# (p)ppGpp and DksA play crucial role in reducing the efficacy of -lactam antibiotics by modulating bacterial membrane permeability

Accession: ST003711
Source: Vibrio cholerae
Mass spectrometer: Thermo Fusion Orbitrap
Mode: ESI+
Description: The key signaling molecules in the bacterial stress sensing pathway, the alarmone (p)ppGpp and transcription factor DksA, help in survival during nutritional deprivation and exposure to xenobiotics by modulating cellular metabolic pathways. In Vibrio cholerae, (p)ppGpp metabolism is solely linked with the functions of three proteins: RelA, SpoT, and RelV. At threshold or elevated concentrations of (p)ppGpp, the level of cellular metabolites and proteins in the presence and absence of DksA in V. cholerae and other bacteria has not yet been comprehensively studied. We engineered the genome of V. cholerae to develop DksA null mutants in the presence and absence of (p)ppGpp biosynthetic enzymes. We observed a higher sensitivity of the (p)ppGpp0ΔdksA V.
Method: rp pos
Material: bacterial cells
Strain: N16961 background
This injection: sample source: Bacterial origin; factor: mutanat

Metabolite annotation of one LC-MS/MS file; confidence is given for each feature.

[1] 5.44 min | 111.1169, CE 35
55.0545:94[C4H7+ loss of C4H8] 69.0702:100[C5H9+ loss of C3H6] 91.0546:49 97.0007:37
Annotation: The ion is C8H15+. Estimated probability 1.00.

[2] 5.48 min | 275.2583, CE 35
57.0702:29[C4H9+] 59.0495:100[C3H7O+] 69.0702:5[C5H9+] 71.0860:59[C5H11+] 85.1016:51[C6H13+] 117.0916:7[C6H13O2+]
Annotation: Ion C16H35O3+, likely [M+H]+ of C16H34O3; structure open. Estimated probability 0.99.
Ranked candidates for C16H34O3 [M+H]+: 0.11 1-(1-decoxypropan-2-yloxy)propan-2-ol, CCCCCCCCCCOCC(C)OCC(C)O; 0.08 CC(C)CCCC(C)CCOCC(C)OCC(C)O (in silico); 0.81 none of these

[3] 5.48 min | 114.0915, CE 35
54.0085:1 55.0544:6[C4H7+ loss of C2H5NO] 67.0545:3[C5H7+ loss of CH5NO] 68.0498:4[C4H6N+ loss of C2H6O] 69.0703:14[C5H9+ loss of CH3NO] 77.0337:2 79.0547:17[C6H7+ loss of H2O + NH3] 79.0750:1 79.9501:2 88.9589:2 96.0812:8[C6H10N+ loss of H2O] 97.0652:3[C6H9O+ loss of NH3] 114.0919:100[C6H12NO+ (precursor)]
Annotation: The ion is C6H12NO+. Estimated probability 1.00.

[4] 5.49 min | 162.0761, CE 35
70.0656:10[C4H8N+ loss of C2H4O4] 73.0288:100[C3H5O2+ loss of C3H7NO2] 116.0711:22[C5H10NO2+ loss of CH2O2] 162.0764:4[C6H12NO4+ (precursor)]
Annotation: The ion is C6H12NO4+. Estimated probability 0.99.

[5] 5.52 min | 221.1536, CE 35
55.0545:26[C4H7+] 57.0703:100[C4H9+] 67.0546:38[C5H7+] 69.0701:29[C5H9+] 79.0545:22[C6H7+] 81.0703:48[C6H9+] 83.0860:40[C6H11+] 91.0545:30[C7H7+] 93.0701:18[C7H9+] 95.0860:14[C7H11+] 105.0703:20[C8H9+] 107.0861:42[C8H11+] 109.0652:21[C7H9O+] 109.1017:69[C8H13+] 111.0810:80[C7H11O+] 119.0861:35[C9H11+] 121.0653:45[C8H9O+] 121.1015:16[C9H13+] 123.0807:18[C8H11O+ loss of C6H10O] 133.1015:33[C10H13+ loss of C4H8O2] 135.0809:23[C9H11O+ loss of C5H10O] 137.0968:65[C9H13O+ loss of C5H8O] 151.1121:19[C10H15O+ loss of C4H6O] 153.0916:35[C9H13O2+ loss of C5H8] 165.0918:42[C10H13O2+ loss of C4H8] 175.1487:41[C13H19+ loss of CH2O2] 193.1593:86[C13H21O+ loss of CO] 221.1544:30[C14H21O2+ (precursor)]
Annotation: The ion is C14H21O2+. Estimated probability 1.00.

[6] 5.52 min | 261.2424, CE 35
57.0703:35[C4H9+] 59.0496:100[C3H7O+] 71.0860:28[C5H11+] 85.1017:15[C6H13+] 103.0759:33[C5H11O2+]
Annotation: Ion C15H33O3+, likely [M+H]+ of C15H32O3; structure open. Likely class: Organooxygen compounds. Estimated probability 0.97.
Ranked candidates for C15H32O3 [M+H]+: 0.45 1-[2-(2-methoxyethoxy)ethoxy]decane, CCCCCCCCCCOCCOCCOC; 0.55 none of these

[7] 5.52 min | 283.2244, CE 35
57.0701:4[C4H9+] 69.0703:8[C5H9+] 95.0860:5[C7H11+] 97.9449:5 103.9654:4 112.8564:4 156.0767:5 283.2255:100[C15H32NaO3+ (precursor)]
Annotation: Ion C15H32NaO3+, likely [M+Na]+ of C15H32O3; structure open. Likely class: Organooxygen compounds. Another ion of the same compound would help confirm this. Estimated probability 0.90.

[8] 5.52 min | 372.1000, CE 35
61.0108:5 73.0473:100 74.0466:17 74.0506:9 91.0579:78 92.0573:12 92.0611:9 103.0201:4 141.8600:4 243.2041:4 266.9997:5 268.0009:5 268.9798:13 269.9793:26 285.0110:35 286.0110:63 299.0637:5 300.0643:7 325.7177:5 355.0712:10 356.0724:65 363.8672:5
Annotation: Unassigned.

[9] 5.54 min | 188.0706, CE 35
50.8975:28 76.0060:35 118.0654:100[C8H8N+ loss of C3H2O2] 146.0605:57[C9H8NO+ loss of C2H2O] 174.0050:40
Annotation: The ion is C11H10NO2+. Estimated probability 1.00.

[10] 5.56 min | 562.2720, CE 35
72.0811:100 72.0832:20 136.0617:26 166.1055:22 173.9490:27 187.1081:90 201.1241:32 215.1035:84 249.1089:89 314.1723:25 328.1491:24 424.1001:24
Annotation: Unassigned.

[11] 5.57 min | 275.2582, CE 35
57.0703:30[C4H9+] 59.0495:100[C3H7O+] 69.0703:6[C5H9+] 71.0860:63[C5H11+] 83.0858:4 85.1017:52[C6H13+] 117.0914:5[C6H13O2+]
Annotation: Ion C16H35O3+, likely [M+H]+ of C16H34O3; structure open. Estimated probability 0.99.
Ranked candidates for C16H34O3 [M+H]+: 0.11 1-(1-decoxypropan-2-yloxy)propan-2-ol, CCCCCCCCCCOCC(C)OCC(C)O; 0.08 CC(C)CCCC(C)CCOCC(C)OCC(C)O (in silico); 0.81 none of these

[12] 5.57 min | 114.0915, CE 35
55.0181:2[C3H3O+ loss of C3H9N] 55.0544:5[C4H7+ loss of C2H5NO] 67.0545:3[C5H7+ loss of CH5NO] 68.0498:3[C4H6N+ loss of C2H6O] 69.0703:13[C5H9+ loss of CH3NO] 77.0390:2 79.0547:14[C6H7+ loss of H2O + NH3] 88.8766:2 96.0813:8[C6H10N+ loss of H2O] 111.1178:2 114.0919:100[C6H12NO+ (precursor)]
Annotation: The ion is C6H12NO+. Estimated probability 1.00.

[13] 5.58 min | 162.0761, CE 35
70.0656:10[C4H8N+ loss of C2H4O4] 73.0288:100[C3H5O2+ loss of C3H7NO2] 116.0712:22[C5H10NO2+ loss of CH2O2] 162.0765:4[C6H12NO4+ (precursor)]
Annotation: The ion is C6H12NO4+. Estimated probability 0.99.

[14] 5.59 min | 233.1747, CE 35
57.0339:100[C3H5O+] 59.0496:28[C3H7O+] 72.0447:7 81.0703:7[C6H9+] 115.0756:6[C6H11O2+]
Annotation: The ion is C12H25O4+. Estimated probability 0.98.
Ranked candidates: 0.05 C=CCOCC(C)OCC(C)OCC(C)O as [M+H]+; 0.05 Tetrapropylene glycol, CC(O)COC(C)COC(C)COC(C)CO as [M+H-H2O]+; 0.90 none of these

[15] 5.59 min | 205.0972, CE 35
81.0702:59[C6H9+] 91.0547:46[C7H7+] 93.0702:60[C7H9+] 107.8930:37 109.1015:34[C8H13+ loss of C3N2O2] 116.0754:35 118.0656:72[C8H8N+ loss of C3H5NO2] 121.1017:64[C9H13+ loss of C2N2O2] 131.0861:57[C10H11+ loss of CH2N2O2] 146.0605:92[C9H8NO+ loss of C2H5NO] 147.0282:34 149.1324:40 149.9672:38 149.9768:51 149.9933:65 150.0017:53 176.9818:46 180.1369:36 188.0713:100[C11H10NO2+ loss of NH3] 190.9963:64 193.8277:40
Annotation: The ion is C11H13N2O2+. Estimated probability 0.98.
Ranked candidates for C11H12N2O2 [M+H]+: 0.13 Tryptophan, NC(Cc1c[nH]c2ccccc12)C(=O)O; 0.05 2-acetamido-3-phenylprop-2-enamide, CC(=O)NC(=Cc1ccccc1)C(N)=O; 0.82 none of these

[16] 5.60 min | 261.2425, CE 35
57.0703:34[C4H9+] 59.0495:100[C3H7O+] 71.0860:29[C5H11+] 85.1017:17[C6H13+] 103.0759:32[C5H11O2+]
Annotation: Ion C15H33O3+, likely [M+H]+ of C15H32O3; structure open. Likely class: Organooxygen compounds. Estimated probability 0.97.
Ranked candidates for C15H32O3 [M+H]+: 0.45 1-[2-(2-methoxyethoxy)ethoxy]decane, CCCCCCCCCCOCCOCCOC; 0.55 none of these

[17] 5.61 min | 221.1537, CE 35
55.0546:36[C4H7+] 57.0702:100[C4H9+] 67.0546:37[C5H7+] 69.0703:36[C5H9+] 81.0701:27[C6H9+] 83.0495:13[C5H7O+] 83.0859:39[C6H11+] 91.0545:29[C7H7+] 93.0701:15[C7H9+] 95.0858:14[C7H11+] 105.0703:18[C8H9+] 107.0858:24[C8H11+] 109.0652:21[C7H9O+] 109.1017:65[C8H13+] 111.0811:61[C7H11O+] 119.0860:33[C9H11+] 121.0653:37[C8H9O+] 123.0808:18[C8H11O+ loss of C6H10O] 133.1018:31[C10H13+ loss of C4H8O2] 135.0809:16[C9H11O+ loss of C5H10O] 137.0603:15[C8H9O2+ loss of C6H12] 137.0968:58[C9H13O+ loss of C5H8O] 151.1122:18[C10H15O+ loss of C4H6O] 153.0914:26[C9H13O2+ loss of C5H8] 165.0919:45[C10H13O2+ loss of C4H8] 175.1489:36[C13H19+ loss of CH2O2] 193.1594:57[C13H21O+ loss of CO] 221.1543:22[C14H21O2+ (precursor)]
Annotation: The ion is C14H21O2+. Estimated probability 1.00.

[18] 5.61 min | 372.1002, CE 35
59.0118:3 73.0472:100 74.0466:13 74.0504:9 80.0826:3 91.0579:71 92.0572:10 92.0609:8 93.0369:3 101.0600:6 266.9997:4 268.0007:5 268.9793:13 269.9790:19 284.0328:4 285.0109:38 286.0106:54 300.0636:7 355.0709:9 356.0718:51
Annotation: No annotation.

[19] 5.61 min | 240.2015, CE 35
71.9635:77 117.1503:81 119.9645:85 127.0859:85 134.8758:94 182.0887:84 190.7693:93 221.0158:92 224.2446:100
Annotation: No confident match or formula.

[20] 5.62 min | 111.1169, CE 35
55.0545:65[C4H7+ loss of C4H8] 69.0701:100[C5H9+ loss of C3H6] 70.8793:38 73.8790:39 94.1042:53
Annotation: The ion is C8H15+. Estimated probability 1.00.

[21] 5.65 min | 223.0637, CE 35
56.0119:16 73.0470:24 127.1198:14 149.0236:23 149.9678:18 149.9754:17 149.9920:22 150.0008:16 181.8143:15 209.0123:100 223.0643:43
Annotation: Not annotated.

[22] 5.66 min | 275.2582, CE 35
57.0702:28[C4H9+] 59.0495:100[C3H7O+] 69.0701:5[C5H9+] 71.0860:64[C5H11+] 83.0858:3 85.1016:47[C6H13+] 117.0914:6[C6H13O2+]
Annotation: Ion C16H35O3+, likely [M+H]+ of C16H34O3; structure open. Estimated probability 0.99.
Ranked candidates for C16H34O3 [M+H]+: 0.11 1-(1-decoxypropan-2-yloxy)propan-2-ol, CCCCCCCCCCOCC(C)OCC(C)O; 0.08 CC(C)CCCC(C)CCOCC(C)OCC(C)O (in silico); 0.81 none of these
